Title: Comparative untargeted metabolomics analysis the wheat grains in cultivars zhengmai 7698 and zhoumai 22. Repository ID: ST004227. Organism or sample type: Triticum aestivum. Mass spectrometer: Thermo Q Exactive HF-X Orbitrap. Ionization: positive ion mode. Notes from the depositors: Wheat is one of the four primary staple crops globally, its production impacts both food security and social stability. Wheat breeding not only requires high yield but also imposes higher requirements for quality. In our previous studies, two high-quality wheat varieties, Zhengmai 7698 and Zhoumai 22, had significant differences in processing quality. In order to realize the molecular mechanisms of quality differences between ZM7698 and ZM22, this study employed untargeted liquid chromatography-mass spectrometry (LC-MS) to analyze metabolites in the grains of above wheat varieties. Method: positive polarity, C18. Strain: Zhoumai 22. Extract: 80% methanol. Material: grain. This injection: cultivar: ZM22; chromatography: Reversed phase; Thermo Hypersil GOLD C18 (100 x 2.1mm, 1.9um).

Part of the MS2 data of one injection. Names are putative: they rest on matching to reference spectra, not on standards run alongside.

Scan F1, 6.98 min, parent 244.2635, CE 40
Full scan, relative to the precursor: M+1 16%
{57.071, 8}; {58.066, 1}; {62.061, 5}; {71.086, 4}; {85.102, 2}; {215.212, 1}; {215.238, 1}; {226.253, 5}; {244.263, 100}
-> Likely formula C15H33NO ([M+H]+, ion C15H34NO+). Confidence 0.96.
Peak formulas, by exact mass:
244.263: C15H34NO+ (precursor)
226.253: C15H32N+ (loss of H2O)
215.238: C14H31O+ (loss of CH3N)
85.102: C6H13+
71.086: C5H11+
62.061: C2H8NO+
58.066: C3H8N+
57.071: C4H9+
Structure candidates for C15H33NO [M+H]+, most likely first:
15% 2-(tridecan-2-ylamino)ethanol, CCCCCCCCCCCC(C)NCCO
85% none of these

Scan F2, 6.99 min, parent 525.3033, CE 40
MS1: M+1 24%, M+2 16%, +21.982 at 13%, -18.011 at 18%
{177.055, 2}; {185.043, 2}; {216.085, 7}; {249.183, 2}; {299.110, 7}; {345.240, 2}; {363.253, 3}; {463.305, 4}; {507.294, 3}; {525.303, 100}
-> Likely formula C26H46O9 ([M+Na]+, ion C26H46NaO9+). Confidence 0.94.
Peak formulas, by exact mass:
525.303: C26H46NaO9+ (precursor)
507.294: C26H44NaO8+ (loss of H2O)
463.305: C25H44NaO6+ (loss of CH2O3)
363.253: C22H35O4+
345.240: C20H34NaO3+
299.110: C12H20NaO7+
249.183: C14H26NaO2+
185.043: C6H10NaO5+
177.055: C10H9O3+

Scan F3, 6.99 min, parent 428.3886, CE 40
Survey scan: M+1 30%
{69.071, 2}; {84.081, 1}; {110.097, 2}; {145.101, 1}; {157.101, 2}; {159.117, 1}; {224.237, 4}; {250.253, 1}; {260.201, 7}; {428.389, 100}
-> Composition C29H50NO+; not identified further. Confidence 0.91.
Peak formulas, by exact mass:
428.389: C29H50NO+ (precursor)
260.201: C17H26NO+
250.253: C17H32N+
224.237: C15H30N+
159.117: C12H15+
157.101: C12H13+
145.101: C11H13+
110.097: C7H12N+
84.081: C5H10N+
69.071: C5H9+

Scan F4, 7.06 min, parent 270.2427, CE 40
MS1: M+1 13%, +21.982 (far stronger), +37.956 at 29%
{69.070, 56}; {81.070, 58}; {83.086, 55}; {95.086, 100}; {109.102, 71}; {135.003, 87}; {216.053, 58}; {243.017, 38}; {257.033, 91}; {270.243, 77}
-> Composition C16H32NO2+; not identified further. Confidence 0.98.
Peak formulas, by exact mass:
270.243: C16H32NO2+ (precursor)
109.102: C8H13+
95.086: C7H11+
83.086: C6H11+
81.070: C6H9+
69.070: C5H9+

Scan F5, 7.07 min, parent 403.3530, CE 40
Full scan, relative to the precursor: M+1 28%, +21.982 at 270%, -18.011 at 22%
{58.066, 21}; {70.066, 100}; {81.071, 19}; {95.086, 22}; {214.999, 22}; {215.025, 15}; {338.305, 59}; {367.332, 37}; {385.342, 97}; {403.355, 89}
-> C22H47N2O4+ fits the precursor and fragments; [M+H]+ of C22H46N2O4. Structure not assigned.
Peak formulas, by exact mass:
403.355: C22H47N2O4+ (precursor)
385.342: C22H45N2O3+ (loss of H2O)
367.332: C22H43N2O2+ (loss of 2 H2O)
338.305: C21H40NO2+ (loss of CH7NO2)
95.086: C7H11+
81.071: C6H9+
70.066: C4H8N+
58.066: C3H8N+

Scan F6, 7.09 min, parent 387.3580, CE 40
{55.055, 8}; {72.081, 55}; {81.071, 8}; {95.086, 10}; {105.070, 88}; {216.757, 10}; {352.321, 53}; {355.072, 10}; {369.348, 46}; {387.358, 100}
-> Likely formula C22H46N2O3 ([M+H]+, ion C22H47N2O3+). Confidence 0.91.
Peak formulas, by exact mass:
387.358: C22H47N2O3+ (precursor)
369.348: C22H45N2O2+ (loss of H2O)
352.321: C22H42NO2+ (loss of H2O + NH3)
105.070: C8H9+
95.086: C7H11+
81.071: C6H9+
72.081: C4H10N+
55.055: C4H7+

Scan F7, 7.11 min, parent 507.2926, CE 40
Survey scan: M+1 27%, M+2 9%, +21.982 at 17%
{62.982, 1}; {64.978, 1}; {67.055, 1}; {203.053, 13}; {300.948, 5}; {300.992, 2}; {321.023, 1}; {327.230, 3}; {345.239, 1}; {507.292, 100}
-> Likely formula C26H44O8 ([M+Na]+, ion C26H44NaO8+). Likely class: Prenol lipids. Confidence 0.96.
Peak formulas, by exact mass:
507.292: C26H44NaO8+ (precursor)
345.239: C20H34NaO3+
327.230: C20H32NaO2+
203.053: C6H12NaO6+
67.055: C5H7+

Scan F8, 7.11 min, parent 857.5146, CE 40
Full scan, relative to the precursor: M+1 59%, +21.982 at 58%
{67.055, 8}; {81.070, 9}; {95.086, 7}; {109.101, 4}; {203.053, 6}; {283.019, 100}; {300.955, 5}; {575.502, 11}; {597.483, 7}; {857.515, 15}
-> Likely formula C43H79O13P ([M+Na]+, ion C43H79NaO13P+). Likely class: Glycerophospholipids. Confidence 0.98.
Peak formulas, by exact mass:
857.515: C43H79NaO13P+ (precursor)
575.502: C35H68NaO4+
283.019: C6H13NaO9P+
203.053: C6H12NaO6+
95.086: C7H11+
81.070: C6H9+
67.055: C5H7+

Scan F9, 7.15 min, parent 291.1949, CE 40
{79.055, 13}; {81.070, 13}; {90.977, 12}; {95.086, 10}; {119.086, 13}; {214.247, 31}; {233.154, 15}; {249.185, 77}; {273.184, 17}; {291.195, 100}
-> Composition C18H27O3+; not identified further. Confidence 0.97.
Peak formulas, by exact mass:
291.195: C18H27O3+ (precursor)
273.184: C18H25O2+ (loss of H2O)
249.185: C16H25O2+ (loss of C2H2O)
233.154: C15H21O2+ (loss of C3H6O)
119.086: C9H11+
95.086: C7H11+
81.070: C6H9+
79.055: C6H7+

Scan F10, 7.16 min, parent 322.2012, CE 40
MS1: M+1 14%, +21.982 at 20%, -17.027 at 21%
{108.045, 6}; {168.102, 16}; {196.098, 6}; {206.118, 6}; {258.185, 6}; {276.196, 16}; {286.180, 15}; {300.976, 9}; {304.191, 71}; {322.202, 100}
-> Likely formula C18H27NO4 ([M+H]+, ion C18H28NO4+). Confidence 0.96.
Peak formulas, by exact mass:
322.202: C18H28NO4+ (precursor)
304.191: C18H26NO3+ (loss of H2O)
286.180: C18H24NO2+ (loss of 2 H2O)
276.196: C17H26NO2+ (loss of CH2O2)
258.185: C17H24NO+ (loss of CH2O2 + H2O)
206.118: C12H16NO2+
196.098: C10H14NO3+
168.102: C9H14NO2+
108.045: C6H6NO+

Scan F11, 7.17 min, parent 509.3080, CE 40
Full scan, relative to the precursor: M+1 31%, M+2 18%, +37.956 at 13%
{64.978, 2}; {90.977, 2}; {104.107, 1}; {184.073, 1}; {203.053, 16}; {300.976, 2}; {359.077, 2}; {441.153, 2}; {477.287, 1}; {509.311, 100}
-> Likely formula C26H46O8 ([M+Na]+, ion C26H46NaO8+). Confidence 0.94.
Peak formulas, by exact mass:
509.311: C26H46NaO8+ (precursor)
203.053: C6H12NaO6+

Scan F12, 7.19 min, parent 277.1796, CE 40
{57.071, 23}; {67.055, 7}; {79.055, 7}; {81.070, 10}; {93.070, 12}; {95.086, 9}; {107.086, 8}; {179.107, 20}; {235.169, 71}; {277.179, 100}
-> Composition C17H25O3+; not identified further. Confidence 1.00.
Peak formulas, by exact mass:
277.179: C17H25O3+ (precursor)
235.169: C15H23O2+ (loss of C2H2O)
179.107: C11H15O2+ (loss of C6H10O)
107.086: C8H11+
95.086: C7H11+
93.070: C7H9+
81.070: C6H9+
79.055: C6H7+
67.055: C5H7+
57.071: C4H9+

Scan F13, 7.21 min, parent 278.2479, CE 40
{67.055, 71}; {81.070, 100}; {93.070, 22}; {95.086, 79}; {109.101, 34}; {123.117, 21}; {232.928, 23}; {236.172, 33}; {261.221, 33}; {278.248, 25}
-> Composition C18H32NO+; not identified further. Confidence 0.98.
Peak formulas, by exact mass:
278.248: C18H32NO+ (precursor)
261.221: C18H29O+ (loss of NH3)
123.117: C9H15+
109.101: C8H13+
95.086: C7H11+
93.070: C7H9+
81.070: C6H9+
67.055: C5H7+

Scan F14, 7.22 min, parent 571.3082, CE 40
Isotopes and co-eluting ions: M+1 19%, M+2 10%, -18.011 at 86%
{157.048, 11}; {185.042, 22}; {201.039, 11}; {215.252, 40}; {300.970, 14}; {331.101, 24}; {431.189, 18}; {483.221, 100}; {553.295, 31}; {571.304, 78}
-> No confident match or formula.

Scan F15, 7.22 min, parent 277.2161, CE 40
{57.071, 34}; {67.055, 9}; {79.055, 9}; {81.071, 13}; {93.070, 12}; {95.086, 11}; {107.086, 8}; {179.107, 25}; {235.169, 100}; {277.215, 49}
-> Composition C18H29O2+; not identified further. May be an in-source fragment. Confidence 1.00.
Peak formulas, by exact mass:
277.215: C18H29O2+ (precursor)
235.169: C15H23O2+ (loss of C3H6)
179.107: C11H15O2+ (loss of C7H14)
107.086: C8H11+
95.086: C7H11+
93.070: C7H9+
81.071: C6H9+
79.055: C6H7+
67.055: C5H7+
57.071: C4H9+

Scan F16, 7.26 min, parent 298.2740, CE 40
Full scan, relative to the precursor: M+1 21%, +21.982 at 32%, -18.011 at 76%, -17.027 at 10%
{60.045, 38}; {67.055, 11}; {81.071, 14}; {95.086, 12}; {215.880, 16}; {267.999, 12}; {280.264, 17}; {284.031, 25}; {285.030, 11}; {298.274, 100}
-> Composition C18H36NO2+; not identified further. Confidence 0.99.
Peak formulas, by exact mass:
298.274: C18H36NO2+ (precursor)
280.264: C18H34NO+ (loss of H2O)
95.086: C7H11+
81.071: C6H9+
67.055: C5H7+
60.045: C2H6NO+

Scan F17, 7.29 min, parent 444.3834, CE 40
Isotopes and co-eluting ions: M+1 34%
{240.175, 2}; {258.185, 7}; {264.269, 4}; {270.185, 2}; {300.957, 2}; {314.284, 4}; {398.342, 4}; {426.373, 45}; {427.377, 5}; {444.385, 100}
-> Best ion formula, uncertain: C29H50NO2+. Confidence 0.81.
Peak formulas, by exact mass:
444.385: C29H50NO2+ (precursor)
426.373: C29H48NO+ (loss of H2O)
398.342: C27H44NO+ (loss of C2H6O)
314.284: C22H36N+
264.269: C18H34N+
258.185: C17H24NO+
240.175: C17H22N+

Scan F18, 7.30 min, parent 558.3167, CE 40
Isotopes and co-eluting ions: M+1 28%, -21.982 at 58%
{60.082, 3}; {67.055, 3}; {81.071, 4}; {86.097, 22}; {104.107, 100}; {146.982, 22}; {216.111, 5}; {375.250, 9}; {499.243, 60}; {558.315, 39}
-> Likely formula C26H50NO8P ([M+Na]+, ion C26H50NNaO8P+). Likely class: Glycerophospholipids. Confidence 0.97.
Peak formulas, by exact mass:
558.315: C26H50NNaO8P+ (precursor)
499.243: C23H41NaO8P+ (loss of C3H9N)
375.250: C21H36NaO4+
146.982: C2H5NaO4P+
104.107: C5H14NO+
86.097: C5H12N+

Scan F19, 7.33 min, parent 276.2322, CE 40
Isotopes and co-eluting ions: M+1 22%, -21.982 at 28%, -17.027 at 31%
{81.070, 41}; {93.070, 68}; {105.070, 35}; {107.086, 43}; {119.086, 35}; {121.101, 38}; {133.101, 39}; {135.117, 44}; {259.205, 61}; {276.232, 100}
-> Composition C18H30NO+; not identified further. Confidence 0.97.
Peak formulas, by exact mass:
276.232: C18H30NO+ (precursor)
259.205: C18H27O+ (loss of NH3)
135.117: C10H15+
133.101: C10H13+
121.101: C9H13+
119.086: C9H11+
107.086: C8H11+
105.070: C8H9+
93.070: C7H9+
81.070: C6H9+

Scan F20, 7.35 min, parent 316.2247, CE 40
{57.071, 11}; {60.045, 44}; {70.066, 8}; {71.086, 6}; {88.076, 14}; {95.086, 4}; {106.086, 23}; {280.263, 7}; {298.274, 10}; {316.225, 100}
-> Composition C18H31NNaO2+; not identified further. This ion alone may not settle the call. Confidence 0.98.
Peak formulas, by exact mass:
316.225: C18H31NNaO2+ (precursor)
106.086: C4H12NO2+
95.086: C7H11+
88.076: C4H10NO+
71.086: C5H11+
70.066: C4H8N+
60.045: C2H6NO+
57.071: C4H9+

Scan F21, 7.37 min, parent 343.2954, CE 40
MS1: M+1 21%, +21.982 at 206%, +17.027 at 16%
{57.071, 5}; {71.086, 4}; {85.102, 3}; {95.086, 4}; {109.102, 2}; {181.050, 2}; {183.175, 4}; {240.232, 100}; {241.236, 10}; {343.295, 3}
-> [M+H]+, C19H38N2O3, CCCCCCCCCCCC(=O)NCCC[N+](C)(C)CC(=O)[O-], Lauramidopropyl betaine [level 2] The spectrum does not place double bonds or branches.
Peak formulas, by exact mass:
343.295: C19H39N2O3+ (precursor)
240.232: C15H30NO+
183.175: C12H23O+
109.102: C8H13+
95.086: C7H11+
85.102: C6H13+
71.086: C5H11+
57.071: C4H9+

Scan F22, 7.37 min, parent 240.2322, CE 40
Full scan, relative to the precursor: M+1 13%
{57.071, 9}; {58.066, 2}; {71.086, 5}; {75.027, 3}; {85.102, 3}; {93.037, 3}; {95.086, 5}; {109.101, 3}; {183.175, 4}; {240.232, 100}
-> Composition C15H30NO+; not identified further. Confidence 1.00.
Peak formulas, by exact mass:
240.232: C15H30NO+ (precursor)
183.175: C12H23O+ (loss of C3H7N)
109.101: C8H13+
95.086: C7H11+
85.102: C6H13+
71.086: C5H11+
58.066: C3H8N+
57.071: C4H9+
Structure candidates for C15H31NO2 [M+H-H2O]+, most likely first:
15% Lauric isopropanolamide, CCCCCCCCCCCC(=O)NCC(C)O
8% N-(3-hydroxypropyl)dodecanamide, CCCCCCCCCCCC(=O)NCCCO
77% none of these

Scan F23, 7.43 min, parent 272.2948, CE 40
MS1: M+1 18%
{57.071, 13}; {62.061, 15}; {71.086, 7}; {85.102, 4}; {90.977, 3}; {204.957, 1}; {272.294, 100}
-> Composition C17H38NO+; not identified further. Confidence 1.00.
Peak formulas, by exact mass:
272.294: C17H38NO+ (precursor)
85.102: C6H13+
71.086: C5H11+
62.061: C2H8NO+
57.071: C4H9+

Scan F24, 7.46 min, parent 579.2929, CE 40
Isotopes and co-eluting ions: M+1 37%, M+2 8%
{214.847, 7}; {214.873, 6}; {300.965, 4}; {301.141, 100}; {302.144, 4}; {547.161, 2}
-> Composition C32H44NaO8+; not identified further. Confidence 0.91.
Peak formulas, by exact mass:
301.141: C16H22NaO4+

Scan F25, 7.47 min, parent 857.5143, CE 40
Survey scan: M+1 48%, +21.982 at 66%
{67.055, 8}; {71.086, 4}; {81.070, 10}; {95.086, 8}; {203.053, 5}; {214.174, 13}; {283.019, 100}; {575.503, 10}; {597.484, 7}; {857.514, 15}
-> Likely formula C43H79O13P ([M+Na]+, ion C43H79NaO13P+). Likely class: Glycerophospholipids. Confidence 0.92.
Peak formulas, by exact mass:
857.514: C43H79NaO13P+ (precursor)
283.019: C6H13NaO9P+
203.053: C6H12NaO6+
95.086: C7H11+
81.070: C6H9+
67.055: C5H7+

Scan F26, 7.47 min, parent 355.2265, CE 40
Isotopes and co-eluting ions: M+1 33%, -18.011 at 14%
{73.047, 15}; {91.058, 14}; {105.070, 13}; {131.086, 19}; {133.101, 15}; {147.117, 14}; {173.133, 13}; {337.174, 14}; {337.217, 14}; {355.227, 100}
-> Composition C23H31O3+; not identified further. Confidence 0.99.
Peak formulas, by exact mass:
355.227: C23H31O3+ (precursor)
337.217: C23H29O2+ (loss of H2O)
173.133: C13H17+
147.117: C11H15+
133.101: C10H13+
131.086: C10H11+
105.070: C8H9+

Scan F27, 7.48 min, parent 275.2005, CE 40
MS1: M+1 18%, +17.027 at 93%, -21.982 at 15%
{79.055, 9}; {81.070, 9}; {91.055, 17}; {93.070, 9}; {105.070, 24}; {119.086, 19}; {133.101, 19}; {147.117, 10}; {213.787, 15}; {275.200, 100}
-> Composition C18H27O2+; not identified further. Likely class: Fatty Acyls. Confidence 1.00.
Peak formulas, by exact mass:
275.200: C18H27O2+ (precursor)
147.117: C11H15+
133.101: C10H13+
119.086: C9H11+
105.070: C8H9+
93.070: C7H9+
91.055: C7H7+
81.070: C6H9+
79.055: C6H7+

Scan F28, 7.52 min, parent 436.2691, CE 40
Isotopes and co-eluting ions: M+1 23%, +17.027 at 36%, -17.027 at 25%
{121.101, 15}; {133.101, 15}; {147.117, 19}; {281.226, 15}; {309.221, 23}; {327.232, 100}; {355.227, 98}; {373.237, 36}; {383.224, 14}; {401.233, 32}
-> Likely formula C24H34O6 ([M+NH4]+, ion C24H38NO6+). Confidence 0.95.
Peak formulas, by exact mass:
401.233: C24H33O5+ (loss of H2O + NH3)
383.224: C24H31O4+ (loss of 2 H2O + NH3)
373.237: C23H33O4+ (loss of CH5NO2)
355.227: C23H31O3+ (loss of CH7NO3)
327.232: C22H31O2+
309.221: C22H29O+
281.226: C21H29+
147.117: C11H15+
133.101: C10H13+
121.101: C9H13+
Structure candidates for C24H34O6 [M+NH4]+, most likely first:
36% CC(C)C1=CC23CCC4C(C)(C(=O)O)CCCC4(C)C2CC1C(C(=O)O)C3C(=O)O
6% CC(C)C1=CC23CCC4C(C)(C(=O)O)CCCC4(C)C2CC1C(OC=O)C3C(=O)O
4% CC(C)C12C=C3C(CC4C(C)(C(=O)O)CCCC4(C)C3CC1)C(C(=O)O)C2C(=O)O
54% none of these

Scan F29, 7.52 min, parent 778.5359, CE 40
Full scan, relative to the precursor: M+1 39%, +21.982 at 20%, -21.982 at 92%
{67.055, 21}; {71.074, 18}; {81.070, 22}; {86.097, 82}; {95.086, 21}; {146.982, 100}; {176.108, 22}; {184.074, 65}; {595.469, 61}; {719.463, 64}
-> Likely formula C42H78NO8P ([M+Na]+, ion C42H78NNaO8P+). Likely class: Glycerophospholipids. Confidence 0.93.
Peak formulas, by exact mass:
719.463: C39H69NaO8P+ (loss of C3H9N)
176.108: C11H14NO+
146.982: C2H5NaO4P+
95.086: C7H11+
86.097: C5H12N+
81.070: C6H9+
67.055: C5H7+

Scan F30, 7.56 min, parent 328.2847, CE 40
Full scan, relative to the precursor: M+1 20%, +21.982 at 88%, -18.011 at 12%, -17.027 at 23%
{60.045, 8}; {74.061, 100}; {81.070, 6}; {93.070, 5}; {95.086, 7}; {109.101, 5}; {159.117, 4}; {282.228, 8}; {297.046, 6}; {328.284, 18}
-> Composition C19H38NO3+; not identified further. Confidence 0.99.
Peak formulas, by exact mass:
328.284: C19H38NO3+ (precursor)
159.117: C12H15+
109.101: C8H13+
95.086: C7H11+
93.070: C7H9+
81.070: C6H9+
74.061: C3H8NO+
60.045: C2H6NO+

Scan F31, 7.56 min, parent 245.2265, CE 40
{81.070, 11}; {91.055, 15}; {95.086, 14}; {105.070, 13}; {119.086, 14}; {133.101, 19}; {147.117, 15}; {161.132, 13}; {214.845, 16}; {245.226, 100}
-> Composition C18H29+; not identified further. Confidence 1.00.
Peak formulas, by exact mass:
245.226: C18H29+ (precursor)
161.132: C12H17+ (loss of C6H12)
147.117: C11H15+ (loss of C7H14)
133.101: C10H13+
119.086: C9H11+
105.070: C8H9+
95.086: C7H11+
91.055: C7H7+
81.070: C6H9+
Structure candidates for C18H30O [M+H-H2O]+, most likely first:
26% octadeca-7,9,12,15-tetraen-6-ol, CCC=CCC=CCC=CC=CC(O)CCCCC
6% octadeca-3,6,10,12-tetraen-9-ol, CCC=CCC=CCC(O)C=CC=CCCCCC
4% octadeca-4,6,9,12-tetraen-3-ol, CCCCCC=CCC=CCC=CC=CC(O)CC
64% none of these

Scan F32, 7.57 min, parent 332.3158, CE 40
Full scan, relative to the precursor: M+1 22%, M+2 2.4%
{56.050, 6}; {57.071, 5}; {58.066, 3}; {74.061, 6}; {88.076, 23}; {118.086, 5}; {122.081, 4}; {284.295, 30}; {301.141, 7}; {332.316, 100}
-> Composition C19H42NO3+; not identified further. Confidence 0.97.
Peak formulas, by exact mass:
332.316: C19H42NO3+ (precursor)
284.295: C18H38NO+ (loss of CH4O2)
122.081: C4H12NO3+
118.086: C5H12NO2+
88.076: C4H10NO+
74.061: C3H8NO+
58.066: C3H8N+
57.071: C4H9+
56.050: C3H6N+

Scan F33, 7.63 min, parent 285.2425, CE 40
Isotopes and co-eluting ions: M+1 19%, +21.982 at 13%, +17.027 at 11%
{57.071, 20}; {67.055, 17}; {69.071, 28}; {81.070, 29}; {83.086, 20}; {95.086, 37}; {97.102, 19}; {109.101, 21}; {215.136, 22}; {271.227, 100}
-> Likely formula C17H32O3 ([M+H]+, ion C17H33O3+). Confidence 0.90.
Peak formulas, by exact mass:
271.227: C16H31O3+ (loss of CH2)
109.101: C8H13+
97.102: C7H13+
95.086: C7H11+
83.086: C6H11+
81.070: C6H9+
69.071: C5H9+
67.055: C5H7+
57.071: C4H9+
Structure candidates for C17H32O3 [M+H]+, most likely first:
10% methyl 12-oxohexadecanoate, CCCCC(=O)CCCCCCCCCCC(=O)OC
3% methyl 11-oxohexadecanoate, CCCCCC(=O)CCCCCCCCCC(=O)OC
87% none of these

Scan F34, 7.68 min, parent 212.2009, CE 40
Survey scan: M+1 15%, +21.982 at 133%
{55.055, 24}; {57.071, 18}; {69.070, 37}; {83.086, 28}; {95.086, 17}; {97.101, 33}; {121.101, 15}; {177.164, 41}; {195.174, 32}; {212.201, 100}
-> Composition C13H26NO+; not identified further. Confidence 1.00.
Peak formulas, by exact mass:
212.201: C13H26NO+ (precursor)
195.174: C13H23O+ (loss of NH3)
177.164: C13H21+ (loss of H2O + NH3)
97.101: C7H13+
95.086: C7H11+
83.086: C6H11+
69.070: C5H9+
57.071: C4H9+
55.055: C4H7+

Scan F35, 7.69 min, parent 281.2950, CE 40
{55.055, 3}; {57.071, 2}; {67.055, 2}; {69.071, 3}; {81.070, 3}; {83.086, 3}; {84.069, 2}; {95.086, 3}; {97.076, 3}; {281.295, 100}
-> Composition C18H37N2+; not identified further. This ion alone may not settle the call. Confidence 0.90.
Peak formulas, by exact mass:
281.295: C18H37N2+ (precursor)
97.076: C5H9N2+
95.086: C7H11+
83.086: C6H11+
81.070: C6H9+
69.071: C5H9+
67.055: C5H7+
57.071: C4H9+
55.055: C4H7+

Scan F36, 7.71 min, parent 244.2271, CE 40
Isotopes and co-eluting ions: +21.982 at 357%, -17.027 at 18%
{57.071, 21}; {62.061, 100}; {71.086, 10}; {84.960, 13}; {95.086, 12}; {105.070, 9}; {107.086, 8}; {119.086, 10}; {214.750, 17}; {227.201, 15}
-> [M+H]+ of NAE 12:0, C14H29NO2 (rule-based lipid annotation).
Peak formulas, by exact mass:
227.201: C14H27O2+ (loss of NH3)
119.086: C9H11+
107.086: C8H11+
105.070: C8H9+
95.086: C7H11+
71.086: C5H11+
62.061: C2H8NO+
57.071: C4H9+

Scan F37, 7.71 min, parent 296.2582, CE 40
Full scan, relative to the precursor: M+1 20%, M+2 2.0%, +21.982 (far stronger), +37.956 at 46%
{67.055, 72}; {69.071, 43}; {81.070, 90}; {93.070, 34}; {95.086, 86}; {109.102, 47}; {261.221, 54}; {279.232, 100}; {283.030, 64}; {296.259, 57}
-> Composition C18H34NO2+; not identified further. Confidence 0.99.
Peak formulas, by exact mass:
296.259: C18H34NO2+ (precursor)
279.232: C18H31O2+ (loss of NH3)
261.221: C18H29O+ (loss of H2O + NH3)
109.102: C8H13+
95.086: C7H11+
93.070: C7H9+
81.070: C6H9+
69.071: C5H9+
67.055: C5H7+

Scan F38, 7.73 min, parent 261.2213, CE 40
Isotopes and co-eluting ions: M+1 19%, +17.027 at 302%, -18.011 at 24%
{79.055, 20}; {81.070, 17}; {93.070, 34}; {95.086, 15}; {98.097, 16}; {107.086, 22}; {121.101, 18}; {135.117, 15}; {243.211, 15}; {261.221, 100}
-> Composition C18H29O+; not identified further. Confidence 1.00.
Peak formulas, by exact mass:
261.221: C18H29O+ (precursor)
243.211: C18H27+ (loss of H2O)
135.117: C10H15+
121.101: C9H13+
107.086: C8H11+
95.086: C7H11+
93.070: C7H9+
81.070: C6H9+
79.055: C6H7+
